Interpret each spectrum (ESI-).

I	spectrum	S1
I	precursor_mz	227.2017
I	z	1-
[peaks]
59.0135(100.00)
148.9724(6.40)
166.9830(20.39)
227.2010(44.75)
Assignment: C14H27O2-; most likely C14H28O2 as [M-H]-. No structure assigned. tR 769 s. CE 35.
Fragment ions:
  59.0135 = C2H3O2-
  227.2010 = precursor
Possible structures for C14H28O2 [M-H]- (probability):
  Dodecyl acetate, CCCCCCCCCCCCOC(C)=O 11%
  Myristic acid, CCCCCCCCCCCCCC(=O)O 10%
  something else 79%

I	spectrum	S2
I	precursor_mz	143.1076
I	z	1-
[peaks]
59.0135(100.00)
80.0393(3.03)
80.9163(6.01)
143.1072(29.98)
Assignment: C8H15O2-; most likely C8H16O2 as [M-H]-. No structure assigned. tR 790 s. CE 35.
Fragment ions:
  59.0135 = C2H3O2-
  143.1072 = precursor
Possible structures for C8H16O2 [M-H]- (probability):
  Hexyl acetate, CCCCCCOC(C)=O 25%
  something else 75%

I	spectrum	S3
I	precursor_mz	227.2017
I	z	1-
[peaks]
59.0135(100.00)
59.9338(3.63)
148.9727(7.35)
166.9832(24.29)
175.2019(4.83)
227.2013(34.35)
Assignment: C14H27O2-; most likely C14H28O2 as [M-H]-. No structure assigned. Class: Fatty Acyls. tR 780 s. CE 35.
Fragment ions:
  59.0135 = C2H3O2-
  227.2013 = precursor
Possible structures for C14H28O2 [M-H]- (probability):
  Dodecyl acetate, CCCCCCCCCCCCOC(C)=O 11%
  Myristic acid, CCCCCCCCCCCCCC(=O)O 10%
  something else 79%

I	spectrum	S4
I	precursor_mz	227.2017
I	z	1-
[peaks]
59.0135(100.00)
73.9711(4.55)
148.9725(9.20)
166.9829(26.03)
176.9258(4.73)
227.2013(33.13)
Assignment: C14H27O2-; most likely C14H28O2 as [M-H]-. No structure assigned. tR 791 s. CE 35.
Fragment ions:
  59.0135 = C2H3O2-
  227.2013 = precursor
Possible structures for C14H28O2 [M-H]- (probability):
  Dodecyl acetate, CCCCCCCCCCCCOC(C)=O 11%
  Myristic acid, CCCCCCCCCCCCCC(=O)O 10%
  something else 79%

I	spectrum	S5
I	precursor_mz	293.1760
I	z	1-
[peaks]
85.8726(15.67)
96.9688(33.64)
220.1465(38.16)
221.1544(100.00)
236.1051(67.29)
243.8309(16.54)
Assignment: The ion is C17H25O4-. tR 812 s. CE 35.
Fragment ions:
  220.1465 = C14H20O2-•
  221.1544 = C14H21O2-
  236.1051 = C13H16O4-•

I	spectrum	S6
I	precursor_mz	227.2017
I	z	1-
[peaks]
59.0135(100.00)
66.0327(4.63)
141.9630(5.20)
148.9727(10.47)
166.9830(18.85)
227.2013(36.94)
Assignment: C14H27O2-; most likely C14H28O2 as [M-H]-. No structure assigned. tR 748 s. CE 35.
Fragment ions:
  59.0135 = C2H3O2-
  227.2013 = precursor
Possible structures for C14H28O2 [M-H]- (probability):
  Dodecyl acetate, CCCCCCCCCCCCOC(C)=O 11%
  Myristic acid, CCCCCCCCCCCCCC(=O)O 10%
  something else 79%

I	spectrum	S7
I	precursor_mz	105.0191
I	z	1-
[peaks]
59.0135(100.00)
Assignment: The ion is C3H5O4-. tR 798 s. CE 35.
Fragment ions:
  59.0135 = C2H3O2-

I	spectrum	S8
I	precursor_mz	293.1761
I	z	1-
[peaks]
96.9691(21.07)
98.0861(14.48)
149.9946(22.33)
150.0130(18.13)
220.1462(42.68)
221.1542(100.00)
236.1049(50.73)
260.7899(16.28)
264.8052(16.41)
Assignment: The ion is C17H25O4-. tR 806 s. CE 35.
Fragment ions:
  220.1462 = C14H20O2-•
  221.1542 = C14H21O2-
  236.1049 = C13H16O4-•

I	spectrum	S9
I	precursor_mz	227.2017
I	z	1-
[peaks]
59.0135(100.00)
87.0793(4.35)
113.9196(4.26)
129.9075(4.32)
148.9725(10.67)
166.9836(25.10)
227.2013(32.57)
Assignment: C14H27O2-; most likely C14H28O2 as [M-H]-. No structure assigned. Class: Fatty Acyls. tR 775 s. CE 35.
Fragment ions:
  59.0135 = C2H3O2-
  227.2013 = precursor
Possible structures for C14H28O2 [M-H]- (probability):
  Dodecyl acetate, CCCCCCCCCCCCOC(C)=O 11%
  Myristic acid, CCCCCCCCCCCCCC(=O)O 10%
  something else 79%

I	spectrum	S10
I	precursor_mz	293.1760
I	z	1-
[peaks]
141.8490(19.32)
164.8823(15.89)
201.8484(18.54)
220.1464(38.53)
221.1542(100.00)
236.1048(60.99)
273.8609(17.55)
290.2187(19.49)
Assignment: The ion is C17H25O4-. tR 789 s. CE 35.
Fragment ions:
  220.1464 = C14H20O2-•
  221.1542 = C14H21O2-
  236.1048 = C13H16O4-•

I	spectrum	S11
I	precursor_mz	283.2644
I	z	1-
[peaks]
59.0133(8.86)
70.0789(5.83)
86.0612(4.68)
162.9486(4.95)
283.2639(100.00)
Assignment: The ion is C18H35O2-. tR 776 s. CE 35.
Fragment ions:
  59.0133 = C2H3O2-
  283.2639 = precursor
Possible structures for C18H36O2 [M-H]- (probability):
  Palmityl acetate, CCCCCCCCCCCCCCCCOC(C)=O 25%
  octadec-9-ene-1,2-diol, CCCCCCCCC=CCCCCCCC(O)CO 3%
  something else 72%

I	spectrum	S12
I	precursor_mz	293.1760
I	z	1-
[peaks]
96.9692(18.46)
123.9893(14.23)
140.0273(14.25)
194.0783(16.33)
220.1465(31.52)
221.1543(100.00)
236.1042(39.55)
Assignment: The ion is C17H25O4-. tR 795 s. CE 35.
Fragment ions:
  220.1465 = C14H20O2-•
  221.1543 = C14H21O2-
  236.1042 = C13H16O4-•

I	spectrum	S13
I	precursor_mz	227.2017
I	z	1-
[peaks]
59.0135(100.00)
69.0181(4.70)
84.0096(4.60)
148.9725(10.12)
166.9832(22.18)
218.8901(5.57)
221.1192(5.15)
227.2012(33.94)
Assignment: C14H27O2-; most likely C14H28O2 as [M-H]-. No structure assigned. tR 807 s. CE 35.
Fragment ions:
  59.0135 = C2H3O2-
  227.2012 = precursor
Possible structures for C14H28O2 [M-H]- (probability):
  Dodecyl acetate, CCCCCCCCCCCCOC(C)=O 11%
  Myristic acid, CCCCCCCCCCCCCC(=O)O 10%
  something else 79%

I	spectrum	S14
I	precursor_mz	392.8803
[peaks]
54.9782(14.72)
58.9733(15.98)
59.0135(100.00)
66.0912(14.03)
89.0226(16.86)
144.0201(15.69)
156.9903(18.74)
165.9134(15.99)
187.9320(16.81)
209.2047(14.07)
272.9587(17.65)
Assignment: No confident match or formula. tR 746 s. CE 35.

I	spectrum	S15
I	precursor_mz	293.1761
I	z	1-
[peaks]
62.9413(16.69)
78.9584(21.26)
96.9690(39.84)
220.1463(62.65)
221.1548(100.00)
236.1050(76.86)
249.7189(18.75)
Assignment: The ion is C17H25O4-. tR 747 s. CE 35.
Fragment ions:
  220.1463 = C14H20O2-•
  221.1548 = C14H21O2-
  236.1050 = C13H16O4-•

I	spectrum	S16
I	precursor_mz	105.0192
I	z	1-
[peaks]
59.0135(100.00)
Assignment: The ion is C3H5O4-. tR 816 s. CE 35.
Fragment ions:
  59.0135 = C2H3O2-

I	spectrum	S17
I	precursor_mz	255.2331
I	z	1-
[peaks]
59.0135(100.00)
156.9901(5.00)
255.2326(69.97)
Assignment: C16H31O2-; most likely C16H32O2 as [M-H]-. No structure assigned. tR 795 s. CE 35.
Fragment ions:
  59.0135 = C2H3O2-
  255.2326 = precursor
Possible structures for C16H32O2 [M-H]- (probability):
  Palmitic acid, CCCCCCCCCCCCCCCC(=O)O 30%
  Tetradecyl acetate, CCCCCCCCCCCCCCOC(C)=O 7%
  something else 63%

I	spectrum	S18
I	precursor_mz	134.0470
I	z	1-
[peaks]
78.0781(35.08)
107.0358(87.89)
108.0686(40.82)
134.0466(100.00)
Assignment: The ion is C5H4N5-. tR 787 s. CE 35.
Fragment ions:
  107.0358 = C4H3N4-
  134.0466 = precursor

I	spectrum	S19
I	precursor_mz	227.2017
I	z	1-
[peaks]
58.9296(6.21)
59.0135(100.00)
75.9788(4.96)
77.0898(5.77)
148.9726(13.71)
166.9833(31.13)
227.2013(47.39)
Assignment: C14H27O2-; most likely C14H28O2 as [M-H]-. No structure assigned. tR 759 s. CE 35.
Fragment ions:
  59.0135 = C2H3O2-
  227.2013 = precursor
Possible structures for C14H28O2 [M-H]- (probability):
  Dodecyl acetate, CCCCCCCCCCCCOC(C)=O 11%
  Myristic acid, CCCCCCCCCCCCCC(=O)O 10%
  something else 79%

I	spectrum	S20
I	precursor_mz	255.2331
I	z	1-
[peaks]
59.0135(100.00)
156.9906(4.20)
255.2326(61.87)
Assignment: C16H31O2-; most likely C16H32O2 as [M-H]-. No structure assigned. tR 779 s. CE 35.
Fragment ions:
  59.0135 = C2H3O2-
  255.2326 = precursor
Possible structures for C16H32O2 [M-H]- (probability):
  Palmitic acid, CCCCCCCCCCCCCCCC(=O)O 30%
  Tetradecyl acetate, CCCCCCCCCCCCCCOC(C)=O 7%
  something else 63%

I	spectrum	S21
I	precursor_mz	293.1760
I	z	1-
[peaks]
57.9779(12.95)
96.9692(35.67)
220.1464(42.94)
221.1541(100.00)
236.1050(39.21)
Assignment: The ion is C17H25O4-. tR 752 s. CE 35.
Fragment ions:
  220.1464 = C14H20O2-•
  221.1541 = C14H21O2-
  236.1050 = C13H16O4-•

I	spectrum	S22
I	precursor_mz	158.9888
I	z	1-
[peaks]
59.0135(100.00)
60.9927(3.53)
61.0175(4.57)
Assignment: No annotation. tR 745 s. CE 35.

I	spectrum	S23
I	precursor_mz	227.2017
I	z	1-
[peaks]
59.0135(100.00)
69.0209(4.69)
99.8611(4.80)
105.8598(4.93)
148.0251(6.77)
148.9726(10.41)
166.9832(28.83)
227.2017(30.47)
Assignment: C14H27O2-; most likely C14H28O2 as [M-H]-. No structure assigned. tR 796 s. CE 35.
Fragment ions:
  59.0135 = C2H3O2-
  227.2017 = precursor
Possible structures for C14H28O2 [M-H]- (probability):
  Dodecyl acetate, CCCCCCCCCCCCOC(C)=O 11%
  Myristic acid, CCCCCCCCCCCCCC(=O)O 10%
  something else 79%

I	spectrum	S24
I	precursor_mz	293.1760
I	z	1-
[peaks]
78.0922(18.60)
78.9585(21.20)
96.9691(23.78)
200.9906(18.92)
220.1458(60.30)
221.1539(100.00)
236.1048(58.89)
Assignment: The ion is C17H25O4-. tR 784 s. CE 35.
Fragment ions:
  220.1458 = C14H20O2-•
  221.1539 = C14H21O2-
  236.1048 = C13H16O4-•

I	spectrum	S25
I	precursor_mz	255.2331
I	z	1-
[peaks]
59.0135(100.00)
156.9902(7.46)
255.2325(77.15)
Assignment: The ion is C16H31O2-. tR 806 s. CE 35.
Fragment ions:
  59.0135 = C2H3O2-
  255.2325 = precursor
Possible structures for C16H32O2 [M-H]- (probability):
  Tetradecyl acetate, CCCCCCCCCCCCCCOC(C)=O 14%
  tetradecan-2-yl acetate, CCCCCCCCCCCCC(C)OC(C)=O 4%
  tetradecan-5-yl acetate, CCCCCCCCCC(CCCC)OC(C)=O 3%
  something else 79%

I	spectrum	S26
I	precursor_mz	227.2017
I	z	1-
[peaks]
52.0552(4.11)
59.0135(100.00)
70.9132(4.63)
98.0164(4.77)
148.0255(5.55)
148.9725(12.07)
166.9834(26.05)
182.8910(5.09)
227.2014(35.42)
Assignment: C14H27O2-; most likely C14H28O2 as [M-H]-. No structure assigned. tR 754 s. CE 35.
Fragment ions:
  59.0135 = C2H3O2-
  227.2014 = precursor
Possible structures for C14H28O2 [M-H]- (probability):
  Dodecyl acetate, CCCCCCCCCCCCOC(C)=O 11%
  Myristic acid, CCCCCCCCCCCCCC(=O)O 10%
  something else 79%

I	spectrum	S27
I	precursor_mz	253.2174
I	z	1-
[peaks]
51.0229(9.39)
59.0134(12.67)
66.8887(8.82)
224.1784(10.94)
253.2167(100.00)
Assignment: The ion is C16H29O2-. tR 755 s. CE 35.
Fragment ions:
  51.0229 = C4H3-
  59.0134 = C2H3O2-
  253.2167 = precursor
Possible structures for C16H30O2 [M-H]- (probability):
  11Z-Tetradecenyl acetate, CCC=CCCCCCCCCCCOC(C)=O 25%
  something else 75%

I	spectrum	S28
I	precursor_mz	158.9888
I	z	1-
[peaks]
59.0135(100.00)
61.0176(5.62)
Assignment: Unknown. tR 750 s. CE 35.

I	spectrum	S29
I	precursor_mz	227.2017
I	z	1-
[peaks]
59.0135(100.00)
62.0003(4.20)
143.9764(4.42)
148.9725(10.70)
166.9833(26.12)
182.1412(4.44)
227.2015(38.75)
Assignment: C14H27O2-; most likely C14H28O2 as [M-H]-. No structure assigned. Class: Fatty Acyls. tR 785 s. CE 35.
Fragment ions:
  59.0135 = C2H3O2-
  227.2015 = precursor
Possible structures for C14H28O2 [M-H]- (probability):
  Dodecyl acetate, CCCCCCCCCCCCOC(C)=O 11%
  Myristic acid, CCCCCCCCCCCCCC(=O)O 10%
  something else 79%

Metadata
Sample origin: Vibrio cholerae
Acquired on: Thermo Fusion Orbitrap
Run details: strain: N16961 background; method: hilic neg; material: bacterial cells; factor: mutanat; sample source: Bacterial origin
Study: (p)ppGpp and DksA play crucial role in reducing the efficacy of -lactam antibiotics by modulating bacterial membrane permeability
